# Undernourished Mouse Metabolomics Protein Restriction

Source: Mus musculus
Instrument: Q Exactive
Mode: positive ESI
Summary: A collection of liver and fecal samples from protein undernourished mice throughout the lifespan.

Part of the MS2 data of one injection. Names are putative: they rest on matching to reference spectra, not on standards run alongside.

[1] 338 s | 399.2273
5-20%: [83.085 [C6H11+],150.091 [C9H12NO+],214.122 [C14H16NO+],275.174 [C16H23N2O2+]]
20-50%: [107.049 [C7H7O+],108.080 [C7H10N+],274.143 [C16H20NO3+],293.185 [C16H25N2O3+]]
50-100%: [168.101 [C9H14NO2+],399.226 [C23H31N2O4+ precursor]]
ID: Ion C23H31N2O4+, likely [M+H]+ of C23H30N2O4; structure open.

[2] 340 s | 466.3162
5-20%: [157.101 [C12H13+],227.142 [C16H19O+]]
20-50%: [76.039 [C2H6NO2+],209.132 [C16H17+],319.241 [C24H31+],337.251 [C24H33O+]]
50-100%: [412.283 [C26H38NO3+ loss of 3 H2O],430.294 [C26H40NO4+ loss of 2 H2O],448.305 [C26H42NO5+ loss of H2O],466.316 [C26H44NO6+ precursor]]
ID: glycocholic acid, C26H43NO6, [M+H]+, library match (level 2). SMILES CC(CCC(=O)NCC(=O)O)C1CCC2C3C(O)CC4CC(O)CCC4(C)C3CC(O)C12C

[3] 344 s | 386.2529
5-20%: [107.085 [C8H11+],109.064 [C7H9O+]]
20-50%: [81.070 [C6H9+],93.070 [C7H9+],95.049 [C6H7O+],95.085 [C7H11+],121.101 [C9H13+],123.080 [C8H11O+],351.215 [C20H31O5+ loss of H2O + NH3]]
50-100%: [123.116 [C9H15+]]
ID: Ion C20H36NO6+, likely [M+NH4]+ of C20H32O6; structure open.

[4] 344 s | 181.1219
5-20%: [93.070 [C7H9+ loss of C4H8O2],95.085 [C7H11+ loss of C4H6O2],107.085 [C8H11+ loss of C3H6O2],116.972,121.101 [C9H13+ loss of C2H4O2],123.080 [C8H11O+ loss of C3H6O],145.101 [C11H13+ loss of 2 H2O],163.111 [C11H15O+ loss of H2O]]
20-50%: [135.116 [C10H15+ loss of CH2O2]]
50-100%: [181.122 [C11H17O2+ precursor]]
ID: C11H16O2, seen as [M+H]+. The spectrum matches Dihydroactinidiolide, CC1(C)CCCC2(C)OC(=O)C=C12 (MSI level 2). Isomers are not excluded.

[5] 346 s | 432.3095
5-20%: [95.085 [C7H11+],147.117 [C11H15+]]
20-50%: [81.070 [C6H9+],105.070 [C8H9+],133.101 [C10H13+],159.116 [C12H15+],373.273 [C24H37O3+ loss of C2H5NO]]
50-100%: [355.262 [C24H35O2+ loss of C2H7NO2],391.283 [C24H39O4+ loss of C2H3N],432.312 [C26H42NO4+ precursor]]
ID: Composition C26H42NO4+; not identified further.

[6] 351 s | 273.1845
5-20%: [69.070 [C5H9+],81.070 [C6H9+],91.054 [C7H7+],95.085 [C7H11+],109.101 [C8H13+],149.096 [C10H13O+]]
20-50%: [119.085 [C9H11+],228.196,273.185 [C18H25O2+ precursor]]
50-100%: [147.080 [C10H11O+]]
ID: Composition C18H25O2+; not identified further.

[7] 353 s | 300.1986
20-50%: [67.054 [C5H7+],81.070 [C6H9+],95.085 [C7H11+],107.085 [C8H11+],121.101 [C9H13+],300.198 [C16H30NO2S+ precursor]]
50-100%: [79.054 [C6H7+],93.070 [C7H9+],163.148 [C12H19+],283.172 [C16H27O2S+ loss of NH3]]
ID: Composition C16H30NO2S+; not identified further.

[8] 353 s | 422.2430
0-5%: [150.091,190.071,194.851]
5-20%: [108.080 [C7H10N+],180.102 [C10H14NO2+],305.185 [C17H25N2O3+]]
20-50%: [168.101 [C9H14NO2+],293.185 [C16H25N2O3+]]
50-100%: [130.065 [C9H8N+]]
ID: Ion C25H32N3O3+, likely [M+H]+ of C25H31N3O3; structure open.

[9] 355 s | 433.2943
5-20%: [57.070 [C4H9+],93.070 [C7H9+],135.116 [C10H15+],137.096 [C9H13O+]]
20-50%: [71.085 [C5H11+],85.101 [C6H13+],121.101 [C9H13+],149.023 [C8H5O3+]]
50-100%: [415.283 [C26H39O4+ loss of H2O],433.292 [C26H41O5+ precursor]]
ID: Composition C26H41O5+; not identified further.

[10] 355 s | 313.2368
5-20%: [55.054 [C4H7+],81.070 [C6H9+],91.054 [C7H7+],93.070 [C7H9+]]
20-50%: [67.054 [C5H7+],109.101 [C8H13+],133.101 [C10H13+],141.127,277.216 [C18H29O2+ loss of 2 H2O]]
50-100%: [295.226 [C18H31O3+ loss of H2O]]
ID: Level 3: related to FA 18:2;O, with +O (+15.9949 Da). (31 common, 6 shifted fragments) That gives C18H32O4 ([M+H]+). The formula is firmer than the structure.

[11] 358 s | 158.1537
0-5%: [69.070 [C5H9+ loss of C4H11NO],102.055,125.002]
5-20%: [56.050 [C3H6N+],57.070 [C4H9+],86.096 [C5H12N+ loss of C4H8O],95.085 [C7H11+ loss of C2H9NO],112.112 [C7H14N+ loss of C2H6O]]
20-50%: [102.091 [C5H12NO+ loss of C4H8]]
50-100%: [158.153 [C9H20NO+ precursor]]
ID: Ion C9H20NO+, likely [M+H]+ of C9H19NO; structure open.
Possible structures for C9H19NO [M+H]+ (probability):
  N,N-dibutylformamide, CCCCN(C=O)CCCC: 0.11
  not listed: 0.89

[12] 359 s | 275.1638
5-20%: [81.070 [C6H9+],149.059 [C9H9O2+],189.090 [C12H13O2+ loss of C5H10O],191.106 [C12H15O2+ loss of C5H8O],201.090 [C13H13O2+ loss of C4H10O],257.153 [C17H21O2+ loss of H2O]]
20-50%: [163.075 [C10H11O2+],275.164 [C17H23O3+ precursor]]
50-100%: [137.059 [C8H9O2+],177.090 [C11H13O2+ loss of C6H10O]]
ID: Composition C17H23O3+; not identified further.

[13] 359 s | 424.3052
5-20%: [105.070 [C8H9+],145.101 [C11H13+],147.116 [C11H15+],159.117 [C12H15+],245.153,407.277]
20-50%: [389.266]
50-100%: [353.246 [C24H33O2+ loss of H9NO3],371.257 [C24H35O3+ loss of 2 H2O + NH3],424.304 [C24H42NO5+ precursor]]
ID: [M+NH4]+ of C24H38O5. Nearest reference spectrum 3-Dehydrocholic acid, CC(CCC(=O)O)C1CCC2C3C(O)CC4CC(=O)CCC4(C)C3CC(O)C12C; the fit is partial, so an isomer is as likely.

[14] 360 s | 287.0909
0-5%: [91.054 [C7H7+],93.070,123.044 [C7H7O2+],139.832,144.851,268.154]
5-20%: [119.049 [C8H7O+]]
20-50%: [147.044 [C9H7O2+]]
50-100%: [167.033 [C8H7O4+],287.091 [C16H15O5+ precursor]]
ID: C16H14O5, seen as [M+H]+. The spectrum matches Sakuranetin, COc1cc(O)c2c(c1)OC(c1ccc(O)cc1)CC2=O (MSI level 2). Could also be 7-hydroxy-2-(4-hydroxyphenyl)-5-methoxy-2,3-dihydro-4h-chromen-4-one (COc1cc(O)cc2c1C(=O)CC(c1ccc(O)cc1)O2).

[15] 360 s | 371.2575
5-20%: [81.070 [C6H9+],93.070 [C7H9+],95.085 [C7H11+],107.085 [C8H11+],145.101 [C11H13+],157.101 [C12H13+],159.116 [C12H15+],335.236 [C24H31O+ loss of 2 H2O]]
50-100%: [353.246 [C24H33O2+ loss of H2O],371.256 [C24H35O3+ precursor]]
ID: Level 3: related to the [M+H-H2O]+ ion of ChenoDeoxyCholic acid, CC(CCC(=O)O)C1CCC2C3C(O)CC4CC(O)CCC4(C)C3CCC12C, with -H4 (-4.0313 Da). 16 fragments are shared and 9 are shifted. Ion formula C24H35O3+. The scaffold is a hypothesis. Co-elutes with 13, which gives this ion as a fragment: possibly formed in the source.

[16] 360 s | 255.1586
5-20%: [83.085 [C6H11+],95.085 [C7H11+],139.075 [C8H11O2+],149.132 [C11H17+],151.148 [C11H19+],237.148 [C14H21O3+ loss of H2O],255.158 [C14H23O4+ precursor]]
20-50%: [57.070 [C4H9+],109.101 [C8H13+]]
50-100%: [195.138 [C12H19O2+ loss of C2H4O2]]
ID: Composition C14H23O4+; not identified further.

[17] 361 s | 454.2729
20-50%: [76.021 [C2H6NS+],84.044 [C4H6NO+],95.085 [C7H11+],130.049 [C5H8NO3+],147.076 [C5H11N2O3+],216.032 [C8H10NO4S+],233.059,250.084 [C8H16N3O4S+]]
50-100%: [81.070 [C6H9+],454.272 [C23H40N3O4S+ precursor]]
ID: Composition C23H40N3O4S+; not identified further.

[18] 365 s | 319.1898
5-20%: [107.085 [C8H11+],119.085 [C9H11+],137.096 [C9H13O+],177.091 [C11H13O2+],283.169 [C19H23O2+ loss of 2 H2O]]
20-50%: [149.096 [C10H13O+],203.106 [C13H15O2+],301.180 [C19H25O3+ loss of H2O]]
50-100%: [165.090 [C10H13O2+],319.190 [C19H27O4+ precursor]]
ID: Composition C19H27O4+; not identified further.

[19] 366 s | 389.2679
5-20%: [81.069 [C6H9+],93.070 [C7H9+],95.085 [C7H11+],119.085 [C9H11+],145.101 [C11H13+],157.101 [C12H13+],335.235 [C24H31O+ loss of 3 H2O]]
20-50%: [353.246 [C24H33O2+ loss of 2 H2O],371.256 [C24H35O3+ loss of H2O]]
50-100%: [389.267 [C24H37O4+ precursor]]
ID: Composition C24H37O4+; not identified further. Likely class: Steroids and steroid derivatives.

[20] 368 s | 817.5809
5-20%: [105.070 [C8H9+],145.101 [C11H13+],159.116 [C12H15+],199.147 [C15H19+],213.163 [C16H21+],245.153 [C16H21O2+],799.570 [C48H79O9+ loss of H2O]]
20-50%: [373.272 [C24H37O3+],817.580 [C48H81O10+ precursor]]
50-100%: [355.262 [C24H35O2+]]
ID: Composition C48H81O10+; not identified further.

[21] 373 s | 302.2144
20-50%: [67.054 [C5H7+],69.070 [C5H9+],302.215 [C16H32NO2S+ precursor]]
50-100%: [81.070 [C6H9+],95.085 [C7H11+],109.101 [C8H13+],165.163 [C12H21+],189.163 [C14H21+],207.174 [C14H23O+ loss of C2H9NOS],285.187 [C16H29O2S+ loss of NH3]]
ID: Tentative composition C16H32NO2S+.

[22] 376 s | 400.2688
5-20%: [67.054 [C5H7+],93.070 [C7H9+],95.085 [C7H11+],107.085 [C8H11+],109.101 [C8H13+],121.101 [C9H13+],123.080 [C8H11O+],365.232 [C21H33O5+ loss of H2O + NH3]]
20-50%: [81.070 [C6H9+]]
50-100%: [123.116 [C9H15+]]
ID: Composition C21H38NO6+; not identified further.

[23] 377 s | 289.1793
5-20%: [95.085 [C7H11+],123.080 [C8H11O+],135.080 [C9H11O+],176.083 [C11H12O2+•],203.106 [C13H15O2+ loss of C5H10O]]
20-50%: [177.090 [C11H13O2+],271.168 [C18H23O2+ loss of H2O],289.180 [C18H25O3+ precursor]]
50-100%: [151.075 [C9H11O2+],191.106 [C12H15O2+ loss of C6H10O]]
ID: Composition C18H25O3+; not identified further.

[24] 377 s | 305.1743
5-20%: [109.101 [C8H13+],135.080 [C9H11O+],191.106 [C12H15O2+],259.168 [C17H23O2+ loss of CH2O2],269.152 [C18H21O2+ loss of 2 H2O]]
20-50%: [177.090 [C11H13O2+],189.090 [C12H13O2+],287.163 [C18H23O3+ loss of H2O],305.173 [C18H25O4+ precursor]]
50-100%: [151.075 [C9H11O2+]]
ID: Composition C18H25O4+; not identified further.

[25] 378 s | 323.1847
20-50%: [81.069 [C6H9+],95.085 [C7H11+],123.116 [C9H15+],139.075 [C8H11O2+],151.075 [C9H11O2+],189.090 [C12H13O2+],287.164 [C18H23O3+ loss of 2 H2O],323.184 [C18H27O5+ precursor]]
50-100%: [167.070 [C9H11O3+],305.174 [C18H25O4+ loss of H2O]]
ID: Composition C18H27O5+; not identified further.

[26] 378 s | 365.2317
5-20%: [67.054 [C5H7+]]
20-50%: [81.069 [C6H9+],91.054 [C7H7+],95.085 [C7H11+],107.085 [C8H11+],109.101 [C8H13+],123.080 [C8H11O+],137.096 [C9H13O+],365.233 [C21H33O5+ precursor]]
50-100%: [123.116 [C9H15+]]
ID: Composition C21H33O5+; not identified further.

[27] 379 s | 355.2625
5-20%: [81.070 [C6H9+],93.070 [C7H9+],95.085 [C7H11+],105.070 [C8H9+],107.085 [C8H11+],119.085 [C9H11+],133.101 [C10H13+],145.101 [C11H13+],159.116 [C12H15+]]
50-100%: [355.262 [C24H35O2+ precursor]]
ID: Composition C24H35O2+; not identified further. May be an in-source fragment.

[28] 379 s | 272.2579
5-20%: [55.054 [C4H7+],56.050 [C3H6N+],57.070 [C4H9+],67.054 [C5H7+],69.070 [C5H9+],81.070 [C6H9+],83.085 [C6H11+],224.236 [C15H30N+ loss of CH4O2],236.237 [C16H30N+ loss of 2 H2O]]
50-100%: [254.247 [C16H32NO+ loss of H2O]]
ID: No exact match. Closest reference: SPB 17:1;O2 ([M+H]+ 286.2741), shifted by -14.0157 (-CH2). 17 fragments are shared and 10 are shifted. Likely C16H33NO2, observed as [M+H]+. Probably one CH2 fewer (demethylated form or lower homolog); the site is not known. Treat the relationship as a lead only.

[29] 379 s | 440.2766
5-20%: [60.081 [C3H10N+],119.085 [C9H11+],361.401]
20-50%: [86.096 [C5H12N+],124.999 [C2H6O4P+]]
50-100%: [104.107 [C5H14NO+],184.073 [C5H15NO4P+],440.277 [C20H43NO7P+ precursor]]
ID: Level 3: LPC 12:0 | C20H42NO7P | [M+H]+.

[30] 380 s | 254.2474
5-20%: [55.054 [C4H7+],56.050 [C3H6N+],67.054 [C5H7+],69.070 [C5H9+],81.070 [C6H9+],83.085 [C6H11+],95.085 [C7H11+],224.237 [C15H30N+ loss of CH2O],236.236 [C16H30N+ loss of H2O]]
50-100%: [254.247 [C16H32NO+ precursor]]
ID: Level 3: related to the [M+H]+ ion of a known compound, CCCCCCCCCCCCCC(=O)CN, with +C (+12.0000 Da). (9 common, 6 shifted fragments) Likely C16H31NO, observed as [M+H]+. The formula is firmer than the structure. Co-elutes with 28, which gives this ion as a fragment: possibly formed in the source.

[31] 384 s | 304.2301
5-20%: [55.054 [C4H7+],83.085 [C6H11+],95.085 [C7H11+],121.101 [C9H13+],191.179 [C14H23+],209.189 [C14H25O+ loss of C2H9NOS],304.229 [C16H34NO2S+ precursor]]
20-50%: [61.011 [C2H5S+],69.070 [C5H9+]]
50-100%: [287.203 [C16H31O2S+ loss of NH3]]
ID: Composition C16H34NO2S+; not identified further.

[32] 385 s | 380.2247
5-20%: [69.070 [C5H9+],92.052 [C3H10NS+],111.116 [C8H15+],123.080 [C8H11O+],139.111 [C9H15O+]]
20-50%: [191.106 [C12H15O2+],230.156 [C12H24NOS+]]
50-100%: [75.026 [C3H7S+],151.075 [C9H11O2+],380.225 [C21H34NO3S+ precursor]]
ID: Ion C21H34NO3S+, likely [M+H]+ of C21H33NO3S; structure open.
Possible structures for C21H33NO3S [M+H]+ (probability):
  CSCCNC(=O)C(C)CCCC1(C)CCc2cc(O)c(C)c(C)c2O1 (in silico): 0.21
  not listed: 0.79

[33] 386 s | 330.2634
5-20%: [67.054 [C5H7+]]
20-50%: [55.054 [C4H7+],81.070 [C6H9+],83.085 [C6H11+],98.984]
50-100%: [97.101 [C7H13+],125.096 [C8H13O+],189.112 [C9H17O4+],277.215 [C18H29O2+ loss of 2 H2O + NH3],295.226 [C18H31O3+ loss of H2O + NH3]]
ID: Composition C18H36NO4+; not identified further.

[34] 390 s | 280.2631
5-20%: [55.054 [C4H7+],56.050 [C3H6N+],67.054 [C5H7+],69.070 [C5H9+],79.054 [C6H7+],81.070 [C6H9+],82.065 [C5H8N+],95.085 [C7H11+],262.250]
50-100%: [280.263 [C18H34NO+ precursor]]
ID: Composition C18H34NO+; not identified further.

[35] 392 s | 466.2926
0-5%: [81.070 [C6H9+],84.946,97.101 [C7H13+]]
5-20%: [60.081 [C3H10N+],124.999 [C2H6O4P+],126.022]
20-50%: [86.096 [C5H12N+]]
50-100%: [104.107 [C5H14NO+],184.073 [C5H15NO4P+],466.293 [C22H45NO7P+ precursor]]
ID: Lipid: LPC 14:1 (C22H44NO7P, [M+H]+). Double-bond position and branching are not determined.

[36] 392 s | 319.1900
5-20%: [109.101 [C8H13+],137.096 [C9H13O+],149.096 [C10H13O+],177.090 [C11H13O2+],189.090 [C12H13O2+],283.168 [C19H23O2+ loss of 2 H2O]]
20-50%: [203.106 [C13H15O2+],301.179 [C19H25O3+ loss of H2O],319.190 [C19H27O4+ precursor]]
50-100%: [165.090 [C10H13O2+]]
ID: Composition C19H27O4+; not identified further.

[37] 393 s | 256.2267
20-50%: [55.054 [C4H7+],57.070 [C4H9+],97.101 [C7H13+],109.101 [C8H13+],203.179 [C15H23+ loss of 2 H2O + NH3]]
50-100%: [67.054 [C5H7+],69.070 [C5H9+],81.070 [C6H9+],83.085 [C6H11+],95.085 [C7H11+]]
ID: Composition C15H30NO2+; not identified further.

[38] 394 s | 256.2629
20-50%: [55.054 [C4H7+],57.070 [C4H9+],67.054 [C5H7+],69.070 [C5H9+],83.085 [C6H11+],97.101 [C7H13+],203.179]
50-100%: [81.070 [C6H9+],95.085 [C7H11+],256.262 [C16H34NO+ precursor]]
ID: Ion C16H34NO+, likely [M+H]+ of C16H33NO; structure open.
Possible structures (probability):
  Palmitamide, CCCCCCCCCCCCCCCC(N)=O as [M+H]+: 0.30
  hexadec-9-en-2-one, CCCCCCC=CCCCCCCC(C)=O as [M+NH4]+: 0.03
  not listed: 0.67
